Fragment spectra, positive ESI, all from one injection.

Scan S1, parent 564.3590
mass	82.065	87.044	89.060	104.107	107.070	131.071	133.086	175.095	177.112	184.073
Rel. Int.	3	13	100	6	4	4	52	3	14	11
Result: Ion formula C24H54NO13+; adduct and structure open. Confidence 1.00. tR 4.1 min.
Fragment ions: 184.073: C9H12O4+• | 177.112: C8H17O4+ | 133.086: C6H13O3+ | 89.060: C4H9O2+ | 87.044: C4H7O2+

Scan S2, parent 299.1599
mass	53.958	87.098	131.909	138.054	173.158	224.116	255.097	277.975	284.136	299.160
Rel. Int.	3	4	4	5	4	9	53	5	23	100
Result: Likely formula C14H22N2O5 ([M+H]+, ion C14H23N2O5+). Confidence 0.93. tR 0.5 min.
Fragment ions: 299.160: precursor | 284.136: C13H20N2O5+• | 255.097: C11H15N2O5+ | 224.116: C11H16N2O3+• | 138.054: C7H8NO2+

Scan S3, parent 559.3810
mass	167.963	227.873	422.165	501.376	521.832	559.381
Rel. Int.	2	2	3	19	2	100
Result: Likely formula C28H56O9 ([M+Na]+, ion C28H56NaO9+). Likely class: Carboxylic acids and derivatives. Another ion of the same compound would help confirm this. Confidence 0.92. tR 7.8 min.
Fragment ions: 559.381: precursor | 501.376: C26H54NaO7+

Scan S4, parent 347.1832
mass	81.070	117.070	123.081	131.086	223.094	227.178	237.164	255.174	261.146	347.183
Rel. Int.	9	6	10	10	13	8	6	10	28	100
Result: Ion formula C18H28NaO5+; adduct and structure open. Another ion of the same compound would help confirm this. Confidence 0.90. tR 4.9 min.
Fragment ions: 347.183: precursor | 261.146: C14H22NaO3+ | 255.174: C18H23O+ | 223.094: C10H16NaO4+ | 131.086: C10H11+ | 123.081: C8H11O+ | 117.070: C9H9+ | 81.070: C6H9+

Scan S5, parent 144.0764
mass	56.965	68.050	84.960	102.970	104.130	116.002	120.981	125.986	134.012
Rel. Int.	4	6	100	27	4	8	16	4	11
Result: No annotation. tR 3.4 min.

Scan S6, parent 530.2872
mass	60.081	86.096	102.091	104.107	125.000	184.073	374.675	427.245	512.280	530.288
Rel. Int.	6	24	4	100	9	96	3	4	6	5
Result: Ion C26H45NO8P+; neutral C26H44NO8P, RDBE 6; structure open. tR 4.6 min.
Fragment ions: 530.288: precursor | 427.245: C19H40O8P+ | 184.073: C5H15NO4P+ | 125.000: C2H6O4P+ | 104.107: C5H14NO+ | 86.096: C5H12N+ | 60.081: C3H10N+

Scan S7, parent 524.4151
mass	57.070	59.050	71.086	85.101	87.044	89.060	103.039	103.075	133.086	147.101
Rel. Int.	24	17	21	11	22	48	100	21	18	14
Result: Likely formula C27H54O8 ([M+NH4]+, ion C27H58NO8+). Likely class: Carboxylic acids and derivatives. Confidence 1.00. tR 8.2 min.
Fragment ions: 147.101: C7H15O3+ | 103.075: C5H11O2+ | 103.039: C4H7O3+ | 87.044: C4H7O2+ | 85.101: C6H13+ | 71.086: C5H11+ | 59.050: C3H7O+ | 57.070: C4H9+
Chance of each structure for C27H54O8 [M+NH4]+: CCCCCCCCCCCCCCCOCCOCCOCCOCCOCCOCC(=O)O: 0.24 | something else: 0.76

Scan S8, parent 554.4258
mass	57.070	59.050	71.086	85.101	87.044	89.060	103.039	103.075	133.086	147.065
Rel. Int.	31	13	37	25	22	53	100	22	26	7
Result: Likely formula C28H56O9 ([M+NH4]+, ion C28H60NO9+). Confidence 0.97. tR 7.8 min.
Fragment ions: 147.065: C6H11O4+ | 133.086: C6H13O3+ | 103.075: C5H11O2+ | 103.039: C4H7O3+ | 89.060: C4H9O2+ | 87.044: C4H7O2+ | 85.101: C6H13+ | 71.086: C5H11+ | 59.050: C3H7O+ | 57.070: C4H9+
Chance of each structure for C28H56O9 [M+NH4]+: CCCCCCCCCCCCCCOCCOCCOCCOCCOCCOCCOCC(=O)O: 0.24 | CCCCCCCCCCOCCOCCOCCOCCOCCOCCOCC(=O)OC(C)(C)C: 0.03 | CCCCCCCCCCCCOCCOCCOCCOCCOCCOCCOCC(=O)OCC (in silico): 0.03 | something else: 0.70

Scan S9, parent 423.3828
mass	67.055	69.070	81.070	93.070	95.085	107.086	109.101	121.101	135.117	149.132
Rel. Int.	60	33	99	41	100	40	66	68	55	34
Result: Ion formula C27H51O3+; adduct and structure open. Confidence 0.98. tR 5.3 min.
Fragment ions: 149.132: C11H17+ | 135.117: C10H15+ | 121.101: C9H13+ | 109.101: C8H13+ | 107.086: C8H11+ | 95.085: C7H11+ | 93.070: C7H9+ | 81.070: C6H9+ | 69.070: C5H9+ | 67.055: C5H7+

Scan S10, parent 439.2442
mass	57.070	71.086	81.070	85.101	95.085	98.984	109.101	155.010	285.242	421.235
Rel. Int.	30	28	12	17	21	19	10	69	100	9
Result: Ion formula C20H40O8P+; adduct and structure open. Confidence 0.97. tR 5.7 min.
Fragment ions: 421.235: C20H38O7P+ | 285.242: C17H33O3+ | 155.010: C3H8O5P+ | 109.101: C8H13+ | 98.984: H4O4P+ | 95.085: C7H11+ | 85.101: C6H13+ | 81.070: C6H9+ | 71.086: C5H11+ | 57.070: C4H9+

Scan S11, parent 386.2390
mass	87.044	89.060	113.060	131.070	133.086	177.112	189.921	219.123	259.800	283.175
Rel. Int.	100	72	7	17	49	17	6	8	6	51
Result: Likely formula C16H32O9 ([M+NH4]+, ion C16H36NO9+). Confidence 0.93. tR 2.7 min.
Fragment ions: 283.175: C12H27O7+ | 177.112: C8H17O4+ | 133.086: C6H13O3+ | 131.070: C6H11O3+ | 113.060: C6H9O2+ | 89.060: C4H9O2+ | 87.044: C4H7O2+
Chance of each structure for C16H32O9 [M+NH4]+: COC(=O)CCOCCOCCOCCOCCOCCOCCO: 0.13 | something else: 0.87

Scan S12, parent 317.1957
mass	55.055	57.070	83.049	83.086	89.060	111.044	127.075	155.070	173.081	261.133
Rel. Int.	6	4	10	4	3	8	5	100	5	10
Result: Tentative composition C16H29O6+. Confidence 0.81. tR 6.4 min.
Fragment ions: 261.133: C12H21O6+ | 173.081: C8H13O4+ | 155.070: C8H11O3+ | 127.075: C7H11O2+ | 111.044: C6H7O2+ | 83.049: C5H7O+ | 57.070: C4H9+ | 55.055: C4H7+

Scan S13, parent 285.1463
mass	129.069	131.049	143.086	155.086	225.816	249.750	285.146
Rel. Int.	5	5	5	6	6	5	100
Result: Ion formula C16H22NaO3+; adduct and structure open. Another ion of the same compound would help confirm this. Confidence 0.97. tR 5.0 min.
Fragment ions: 285.146: precursor | 155.086: C12H11+ | 143.086: C11H11+ | 131.049: C9H7O+ | 129.069: C10H9+

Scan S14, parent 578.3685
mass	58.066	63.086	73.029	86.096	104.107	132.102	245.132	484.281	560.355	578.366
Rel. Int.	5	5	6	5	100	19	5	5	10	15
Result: Tentative composition C32H52NO8+. Confidence 0.52. tR 5.3 min.
Fragment ions: 578.366: precursor | 245.132: C19H17+ | 132.102: C6H14NO2+ | 104.107: C5H14NO+ | 86.096: C5H12N+ | 73.029: C3H5O2+ | 58.066: C3H8N+

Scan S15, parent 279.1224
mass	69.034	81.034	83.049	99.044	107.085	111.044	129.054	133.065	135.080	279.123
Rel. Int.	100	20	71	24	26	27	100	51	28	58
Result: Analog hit: 4,6-O-Benzylidene-D-glucopyranose | OC1OC2COC(c3ccccc3)OC2C(O)C1O | [M+H-H2O]+ | delta +28.0313 | +C2H4. That gives C15H19O5+. The link is tentative. tR 5.6 min.
Fragment ions: 279.123: precursor | 135.080: C9H11O+ | 133.065: C9H9O+ | 129.054: C6H9O3+ | 107.085: C8H11+ | 99.044: C5H7O2+ | 83.049: C5H7O+ | 81.034: C5H5O+ | 69.034: C4H5O+

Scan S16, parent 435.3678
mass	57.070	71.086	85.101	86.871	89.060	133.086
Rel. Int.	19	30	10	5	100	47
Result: Likely formula C24H50O6 ([M+H]+, ion C24H51O6+). Confidence 0.99. tR 8.0 min.
Fragment ions: 85.101: C6H13+ | 71.086: C5H11+ | 57.070: C4H9+
Chance of each structure for C24H50O6 [M+H]+: CCCCCCCCCCCCCCOCCOCCOCCOCCOCCO: 0.49 | something else: 0.51

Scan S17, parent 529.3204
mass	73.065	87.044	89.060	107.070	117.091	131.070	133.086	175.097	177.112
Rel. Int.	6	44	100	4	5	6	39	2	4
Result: Ion formula C24H49O12+; adduct and structure open. Confidence 0.98. tR 3.2 min.
Fragment ions: 133.086: C6H13O3+ | 131.070: C6H11O3+ | 117.091: C6H13O2+ | 89.060: C4H9O2+ | 87.044: C4H7O2+ | 73.065: C4H9O+
Chance of each structure: dodecaethylene glycol, OCCOCCOCCOCCOCCOCCOCCOCCOCCOCCOCCOCCO as [M+H-H2O]+: 0.25 | C=COCCOCCOCCOCCOCCOCCOCCOCCOCCOCCOCCO as [M+H]+: 0.23 | CCOCCOCCOCCOCCOCCOCCOCCOCCOCCOCCC(=O)OC as [M+H]+: 0.09 | 18-Crown-6, C1COCCOCCOCCOCCOCCO1 as [2M+H]+: 0.04 | C1COCCOCCOCCOCCOCCOCCOCCOCCOCCOCCOCCO1 as [M+H]+: 0.03 | something else: 0.36

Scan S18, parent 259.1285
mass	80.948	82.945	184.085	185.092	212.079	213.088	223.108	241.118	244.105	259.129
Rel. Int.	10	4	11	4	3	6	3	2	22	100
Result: Likely formula C11H18N2O5 ([M+H]+, ion C11H19N2O5+). Confidence 0.97. tR 0.4 min.
Fragment ions: 259.129: precursor | 244.105: C10H16N2O5+• | 241.118: C11H17N2O4+ | 223.108: C11H15N2O3+ | 213.088: C9H13N2O4+ | 212.079: C9H12N2O4+• | 185.092: C8H13N2O3+ | 184.085: C8H12N2O3+•
Chance of each structure for C11H18N2O5 [M+H]+: aplysiapalythine C, CN=C1CC(O)(CO)CC(NCC(=O)O)=C1OC: 0.29 | COC1=C(NC=C(O)CO)CC(O)(CO)CC1=N (in silico): 0.06 | something else: 0.65

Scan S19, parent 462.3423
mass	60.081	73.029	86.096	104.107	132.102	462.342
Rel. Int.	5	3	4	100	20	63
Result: Ion formula C24H48NO7+; adduct and structure open. Confidence 0.90. tR 6.0 min.
Fragment ions: 462.342: precursor | 132.102: C6H14NO2+ | 104.107: C5H14NO+ | 86.096: C5H12N+ | 60.081: C3H10N+

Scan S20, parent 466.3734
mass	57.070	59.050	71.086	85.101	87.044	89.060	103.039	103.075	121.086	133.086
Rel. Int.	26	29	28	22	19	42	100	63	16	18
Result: Tentative composition C24H52NO7+. Confidence 0.52. tR 7.9 min.
Fragment ions: 121.086: C5H13O3+ | 103.075: C5H11O2+ | 103.039: C4H7O3+ | 87.044: C4H7O2+ | 85.101: C6H13+ | 71.086: C5H11+ | 59.050: C3H7O+ | 57.070: C4H9+
Chance of each structure for C24H48O7 [M+NH4]+: CCCCCCCCCCCCCCOCCOCCOCCOCCOCC(=O)O: 0.31 | something else: 0.69

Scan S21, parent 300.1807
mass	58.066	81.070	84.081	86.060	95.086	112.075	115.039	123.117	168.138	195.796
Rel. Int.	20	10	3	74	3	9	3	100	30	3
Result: Ion formula C15H26NO5+; adduct and structure open. Confidence 1.00. tR 4.2 min.
Fragment ions: 168.138: C10H18NO+ | 123.117: C9H15+ | 112.075: C6H10NO+ | 86.060: C4H8NO+ | 81.070: C6H9+ | 58.066: C3H8N+

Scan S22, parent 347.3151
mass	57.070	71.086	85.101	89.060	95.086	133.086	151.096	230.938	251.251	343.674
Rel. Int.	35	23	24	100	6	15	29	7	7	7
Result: Likely formula C20H42O4 ([M+H]+, ion C20H43O4+). Likely class: Organooxygen compounds. Confidence 0.96. tR 8.0 min.
Fragment ions: 151.096: C6H15O4+ | 95.086: C7H11+ | 85.101: C6H13+ | 71.086: C5H11+ | 57.070: C4H9+
Chance of each structure for C20H42O4 [M+H]+: 2-[2-(2-tetradecoxyethoxy)ethoxy]ethanol, CCCCCCCCCCCCCCOCCOCCOCCO: 0.51 | something else: 0.49

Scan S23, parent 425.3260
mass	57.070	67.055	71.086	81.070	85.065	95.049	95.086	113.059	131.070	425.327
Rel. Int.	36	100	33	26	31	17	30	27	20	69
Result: Ion formula C25H45O5+; adduct and structure open. Confidence 0.99. tR 6.8 min.
Fragment ions: 425.327: precursor | 131.070: C6H11O3+ | 113.059: C6H9O2+ | 95.086: C7H11+ | 95.049: C6H7O+ | 85.065: C5H9O+ | 81.070: C6H9+ | 71.086: C5H11+ | 67.055: C5H7+ | 57.070: C4H9+

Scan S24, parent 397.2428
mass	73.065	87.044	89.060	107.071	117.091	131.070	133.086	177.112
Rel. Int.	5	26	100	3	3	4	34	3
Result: Tentative composition C18H37O9+. Confidence 0.90. tR 3.0 min.
Fragment ions: 133.086: C6H13O3+ | 131.070: C6H11O3+ | 89.060: C4H9O2+ | 87.044: C4H7O2+ | 73.065: C4H9O+
Chance of each structure: Nonaethylene glycol, OCCOCCOCCOCCOCCOCCOCCOCCOCCO as [M+H-H2O]+: 0.29 | C=COCCOCCOCCOCCOCCOCCOCCOCCO as [M+H]+: 0.23 | 1,4,7,10,13,16,19,22,25-nonaoxacycloheptacosane, C1COCCOCCOCCOCCOCCOCCOCCOCCO1 as [M+H]+: 0.11 | CCOCCOCCOCCOCCOCCOCCOCCC(=O)OC as [M+H]+: 0.06 | something else: 0.31

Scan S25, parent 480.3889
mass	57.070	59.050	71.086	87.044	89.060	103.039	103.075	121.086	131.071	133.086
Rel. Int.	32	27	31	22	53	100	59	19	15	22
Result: Likely formula C25H50O7 ([M+NH4]+, ion C25H54NO7+). Confidence 0.97. tR 8.2 min.
Fragment ions: 131.071: C6H11O3+ | 121.086: C5H13O3+ | 103.075: C5H11O2+ | 103.039: C4H7O3+ | 87.044: C4H7O2+ | 71.086: C5H11+ | 59.050: C3H7O+ | 57.070: C4H9+
Chance of each structure for C25H50O7 [M+NH4]+: CCCCCCCCCCCCCCCOC(=O)COCCOCCOCCOCCO (in silico): 0.08 | CCCCCCCCCCCCCCCOCCOCCOCCOCCOCC(=O)O: 0.07 | something else: 0.85

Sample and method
Source given for the study: environmental samples
Instrument: Q Exactive
Sample: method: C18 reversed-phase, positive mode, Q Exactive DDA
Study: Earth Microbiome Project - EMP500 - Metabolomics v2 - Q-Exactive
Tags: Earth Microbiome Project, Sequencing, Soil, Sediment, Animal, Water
